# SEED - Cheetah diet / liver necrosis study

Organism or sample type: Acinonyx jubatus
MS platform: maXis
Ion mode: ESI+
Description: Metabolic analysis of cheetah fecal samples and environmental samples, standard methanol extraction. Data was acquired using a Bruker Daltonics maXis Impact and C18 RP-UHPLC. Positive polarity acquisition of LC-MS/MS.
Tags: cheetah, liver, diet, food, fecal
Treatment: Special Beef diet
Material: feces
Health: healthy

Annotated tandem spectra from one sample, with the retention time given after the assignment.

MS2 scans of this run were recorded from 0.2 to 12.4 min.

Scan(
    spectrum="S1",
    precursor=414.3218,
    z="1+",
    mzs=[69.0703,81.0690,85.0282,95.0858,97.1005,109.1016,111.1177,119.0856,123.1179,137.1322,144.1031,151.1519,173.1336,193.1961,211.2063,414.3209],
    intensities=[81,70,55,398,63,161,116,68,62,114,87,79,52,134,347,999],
    assignment=["C5H9+","C6H9+","C4H5O2+","C7H11+","C7H13+","C8H13+","C8H15+","C9H11+","","C10H17+","","","","","C14H27O+","precursor"]
)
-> Composition C23H44NO5+; not identified further. Retention time: 354 s.

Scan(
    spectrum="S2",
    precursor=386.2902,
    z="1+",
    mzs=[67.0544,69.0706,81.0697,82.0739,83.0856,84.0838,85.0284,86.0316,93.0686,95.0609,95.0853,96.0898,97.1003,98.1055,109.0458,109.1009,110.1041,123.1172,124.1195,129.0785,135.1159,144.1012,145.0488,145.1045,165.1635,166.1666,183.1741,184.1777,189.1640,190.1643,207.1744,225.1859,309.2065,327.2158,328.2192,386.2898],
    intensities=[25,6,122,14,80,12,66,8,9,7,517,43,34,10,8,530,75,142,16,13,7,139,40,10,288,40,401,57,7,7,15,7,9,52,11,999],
    assignment=["C5H7+","","C6H9+","","C6H11+","","C4H5O2+","","","","C7H11+","","C7H13+","","","C8H13+","","C9H15+","","","","C7H14NO2+","C6H9O4+","","C12H21+","","C12H23O+","","","","","","","C18H31O5+ (C3H9N lost)","","precursor"]
)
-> Ion C21H40NO5+, likely [M+H]+ of C21H39NO5; structure open. Retention time: 315 s.

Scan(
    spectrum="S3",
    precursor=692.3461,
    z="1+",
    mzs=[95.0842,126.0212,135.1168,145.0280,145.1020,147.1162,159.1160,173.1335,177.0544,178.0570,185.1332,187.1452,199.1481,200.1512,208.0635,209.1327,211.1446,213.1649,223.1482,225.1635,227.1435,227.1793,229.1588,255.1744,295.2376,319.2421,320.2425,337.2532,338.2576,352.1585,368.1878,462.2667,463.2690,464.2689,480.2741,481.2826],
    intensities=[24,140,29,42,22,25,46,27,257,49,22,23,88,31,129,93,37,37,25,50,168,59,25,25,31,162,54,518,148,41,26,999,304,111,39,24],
    assignment=["","C2H8NO3S+","","C9H5O2+","","","C12H15+","","C10H9O3+","","","","C15H19+","","C7H14NO4S+","C16H17+","","","","C17H21+","C16H19O+","C17H23+","","","","C24H31+","","C24H33O+","","","","C26H40NO4S+","","","",""]
)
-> Ion C36H54NO10S+, likely [M+H]+ of C36H53NO10S; structure open. Class: Steroids and steroid derivatives. Retention time: 337 s.
Chance of each structure for C36H53NO10S [M+H]+: COc1cc(C=CC(=O)OC2CCC3(C)C(C2)CC(O)C2C3CC(O)C3(C)C(C(C)CCC(=O)NCCS(=O)(=O)O)CCC23)ccc1O (in silico) 0.17; other 0.83

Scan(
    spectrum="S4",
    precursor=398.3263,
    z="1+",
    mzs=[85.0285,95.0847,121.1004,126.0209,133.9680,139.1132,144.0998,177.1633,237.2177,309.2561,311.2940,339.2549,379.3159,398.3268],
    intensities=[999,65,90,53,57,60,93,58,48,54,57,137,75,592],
    assignment=["C4H5O2+","C7H11+","C9H13+","","","","","C13H21+","","","C20H39O2+ (C3H5NO2 lost)","","","precursor"]
)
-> Composition C23H44NO4+; not identified further. Class: Fatty Acyls. Retention time: 378 s.

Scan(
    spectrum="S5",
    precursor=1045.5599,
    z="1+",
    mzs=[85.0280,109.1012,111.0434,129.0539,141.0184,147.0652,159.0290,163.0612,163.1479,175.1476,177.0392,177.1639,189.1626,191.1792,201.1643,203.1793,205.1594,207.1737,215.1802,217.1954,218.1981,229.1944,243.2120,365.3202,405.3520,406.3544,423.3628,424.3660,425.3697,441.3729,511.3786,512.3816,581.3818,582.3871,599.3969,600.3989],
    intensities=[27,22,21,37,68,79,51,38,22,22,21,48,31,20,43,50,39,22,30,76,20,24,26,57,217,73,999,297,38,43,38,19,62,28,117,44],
    assignment=["","","","","C6H5O4+","C6H11O4+","C6H7O5+","","","","","C13H21+","","","C15H21+","C15H23+","","","","C16H25+","","","","C27H41+","C30H45+","","C30H47O+","","","C30H49O2+","","","C36H53O6+","","",""]
)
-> Ion C52H85O21+, likely [M+H]+ of C52H84O21; structure open. Retention time: 313 s.
Chance of each structure for C52H84O21 [M+H]+: CC1OC(OC2C(OC3C(OC4CCC5(C)C(CCC6(C)C5CC=C5C7CC(C)(C)CC(OC8OCC(O)C(O)C8O)C7(C)CCC56C)C4(C)CO)OC(C(=O)O)C(O)C3O)OCC(O)C2O)C(O)C(O)C1O 0.18; other 0.82

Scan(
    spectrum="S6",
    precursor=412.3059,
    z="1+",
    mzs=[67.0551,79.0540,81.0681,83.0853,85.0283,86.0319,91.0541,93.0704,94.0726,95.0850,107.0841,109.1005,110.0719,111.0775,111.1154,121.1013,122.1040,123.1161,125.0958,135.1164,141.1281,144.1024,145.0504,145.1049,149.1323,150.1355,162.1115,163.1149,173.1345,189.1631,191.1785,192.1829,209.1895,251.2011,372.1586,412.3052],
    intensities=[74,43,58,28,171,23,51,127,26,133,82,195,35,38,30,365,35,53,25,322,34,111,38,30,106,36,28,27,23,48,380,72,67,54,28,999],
    assignment=["C5H7+","C6H7+","","C6H11+","C4H5O2+","","C7H7+","C7H9+","","C7H11+","","C8H13+","","","","C9H13+","","C9H15+","C8H13O+","C10H15+","C9H17O+","C7H14NO2+","","","C11H17+","","C7H16NO3+","","","C14H21+","C14H23+","","C14H25O+","C16H27O2+ (C7H15NO3 lost)","","precursor"]
)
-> Fragments are those of a acylcarnitine. Mass fits CAR 16:2;O, C23H41NO5, as [M+H]+. The places of the oxygens and of any double bond are not determined. Retention time: 339 s.

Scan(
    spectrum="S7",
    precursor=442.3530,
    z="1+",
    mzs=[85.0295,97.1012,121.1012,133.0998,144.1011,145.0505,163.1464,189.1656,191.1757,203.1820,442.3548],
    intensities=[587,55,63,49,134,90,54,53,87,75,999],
    assignment=["","C7H13+","C9H13+","","C7H14NO2+","","","","","","precursor"]
)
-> CAR 18:1;O, C25H47NO5, [M+H]+; acylcarnitine by its class-specific fragments. Retention time: 375 s.

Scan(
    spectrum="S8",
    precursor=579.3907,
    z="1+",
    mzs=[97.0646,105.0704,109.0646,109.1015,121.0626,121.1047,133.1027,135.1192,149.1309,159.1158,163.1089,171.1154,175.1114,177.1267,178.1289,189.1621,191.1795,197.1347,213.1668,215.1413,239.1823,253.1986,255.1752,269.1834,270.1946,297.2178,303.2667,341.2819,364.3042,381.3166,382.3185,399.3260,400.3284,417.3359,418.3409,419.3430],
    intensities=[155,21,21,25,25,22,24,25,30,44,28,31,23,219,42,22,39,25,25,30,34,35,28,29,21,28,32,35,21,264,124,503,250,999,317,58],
    assignment=["C6H9O+","","","","","","","","","C12H15+","","","","C12H17O+","","","","","","","","","","","","","","","","","","C27H43O2+ (C6H12O6 lost)","","C27H45O3+ (C6H10O5 lost)","",""]
)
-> Ion C33H55O8+, likely [M+H]+ of C33H54O8; structure open. Class: Steroids and steroid derivatives. Retention time: 349 s.

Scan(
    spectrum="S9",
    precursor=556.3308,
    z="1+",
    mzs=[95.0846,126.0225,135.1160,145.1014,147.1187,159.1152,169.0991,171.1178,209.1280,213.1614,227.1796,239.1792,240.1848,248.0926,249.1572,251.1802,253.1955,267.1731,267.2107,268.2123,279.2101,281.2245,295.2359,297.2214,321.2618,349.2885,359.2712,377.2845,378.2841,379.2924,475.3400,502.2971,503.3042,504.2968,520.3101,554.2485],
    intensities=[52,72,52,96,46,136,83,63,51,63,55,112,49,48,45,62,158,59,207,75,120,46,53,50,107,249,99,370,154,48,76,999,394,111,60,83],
    assignment=["","C2H8NO3S+","","C11H13+","","","","","","","C17H23+","C18H23+","","","","","C19H25+","C19H23O+","C20H27+","","C21H27+","","","","","C26H37+","","C27H37O+ (C2H13NO6S lost)","C19H40NO6+ (C10H10OS lost)","","","C29H44NO4S+ (3 H2O lost)","C26H47O7S+ (C3H3N lost)","C25H46NO7S+ (C4H4 lost)","C29H46NO5S+ (2 H2O lost)",""]
)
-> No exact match. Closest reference: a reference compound, CC(CC(=O)NCCS(=O)(=O)O)C1CCC2C3C(O)CC4CC(O)CCC4(C)C3CC(O)C12C ([M+H]+ 502.2833), shifted by +54.0470 (+C4H6). 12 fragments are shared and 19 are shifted. Likely C29H49NO7S, observed as [M+H]+. The formula is firmer than the structure. Retention time: 300 s.
